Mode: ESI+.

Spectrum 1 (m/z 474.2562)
72.081 (161, C4H10N+), 87.056 (109, C3H7N2O+), 102.055 (186, C4H8NO2+), 127.087 (122, C6H11N2O+), 132.102 (369, C6H14NO2+), 169.098 (489, C8H13N2O2+), 171.078 (135, C10H9N3+•), 185.056 (182, C7H9N2O4+), 186.124 (290, C8H16N3O2+), 197.092 (484, C9H13N2O3+), 197.128 (509, C10H17N2O2+), 199.072 (246, C8H11N2O4+), 214.119 (924, C9H16N3O3+), 216.098 (725, C8H14N3O4+), 226.083 (263, C9H12N3O4+), 243.134 (999, C11H19N2O4+), 244.093 (765, C9H14N3O5+), 244.135 (141), 261.145 (138, C11H21N2O5+), 277.118 (169), 281.116 (126), 294.144 (122, C14H20N3O4+), 298.141 (260, C13H20N3O5+), 326.135 (226, C14H20N3O6+), 341.135 (159, C15H21N2O7+), 343.161 (300, C14H23N4O6+), 375.189 (162), 411.226 (148)
Annotation: C20H36N5O8+; most likely C20H35N5O8 as [M+H]+. No structure assigned. (p = 0.98). Eluted at 2.3 min.
Ranked candidates for C20H35N5O8 [M+H]+: CC(C)CC(NC(=O)C(CCC(=O)O)NC(=O)C(CC(N)=O)NC(=O)C(N)C(C)C)C(=O)O (in silico) (11%) | CCC(C)C(NC(=O)C(CCC(=O)O)NC(=O)C(CC(N)=O)NC(=O)C(N)C(C)C)C(=O)O (in silico) (4%) | other (85%)

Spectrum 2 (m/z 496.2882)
70.066 (26, C4H8N+), 86.097 (62, C5H12N+), 112.088 (16, C5H10N3+), 115.087 (24, C5H11N2O+), 116.070 (22), 130.097 (8), 156.113 (21, C7H14N3O+), 158.093 (54, C6H12N3O2+), 175.119 (129, C6H15N4O2+), 176.122 (15), 181.097 (305, C9H13N2O2+), 182.100 (36), 183.150 (15, C10H19N2O+), 209.092 (256, C10H13N2O3+), 210.094 (33), 211.143 (8), 269.126 (13), 271.177 (71, C12H23N4O3+), 272.181 (11), 288.202 (9), 294.181 (22, C15H24N3O3+), 368.230 (21, C17H30N5O4+), 436.256 (13, C21H34N5O5+ (loss of CH4N2O)), 454.266 (24, C21H36N5O6+ (loss of CH2N2)), 478.279 (12, C22H36N7O5+ (loss of H2O)), 479.261 (35, C22H35N6O6+ (loss of NH3)), 480.263 (11), 496.288 (999, C22H38N7O6+ precursor)
Annotation: C22H38N7O6+; most likely C22H37N7O6 as [M+H]+. No structure assigned. (p = 0.99). Eluted at 2.5 min.

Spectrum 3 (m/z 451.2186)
72.080 (76, C4H10N+), 120.080 (999, C8H10N+), 121.084 (130), 148.061 (114, C5H10NO4+), 159.077 (63, C6H11N2O3+), 170.048 (76), 177.101 (80), 187.072 (85, C7H11N2O4+), 205.082 (376, C7H13N2O5+), 219.150 (436, C13H19N2O+), 247.144 (143, C14H19N2O2+), 304.163 (55), 352.149 (93, C16H22N3O6+ (loss of C5H9NO))
Annotation: C21H31N4O7+; most likely C21H30N4O7 as [M+H]+. No structure assigned. Class: Polypeptides. (p = 0.98). Eluted at 2.8 min.
Ranked candidates for C21H30N4O7 [M+H]+: CC(C)C(NC(=O)C(N)Cc1ccccc1)C(=O)NCC(=O)NC(CCC(=O)O)C(=O)O (in silico) (16%) | other (84%)

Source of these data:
Source given for the study: food fermentation metagenome
Mass spectrometer: maXis
Preparation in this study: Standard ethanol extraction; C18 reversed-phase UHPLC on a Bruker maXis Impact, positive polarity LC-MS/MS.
Extract: ethanol
Material: cheddar cheese
Method: C18 RP-UHPLC, positive, maXis Impact
Food category: Cheese_cow_hard
Data set: GFOP - Food - Plate7 cheese
Tags: Global FoodOmics Food cheese untargeted
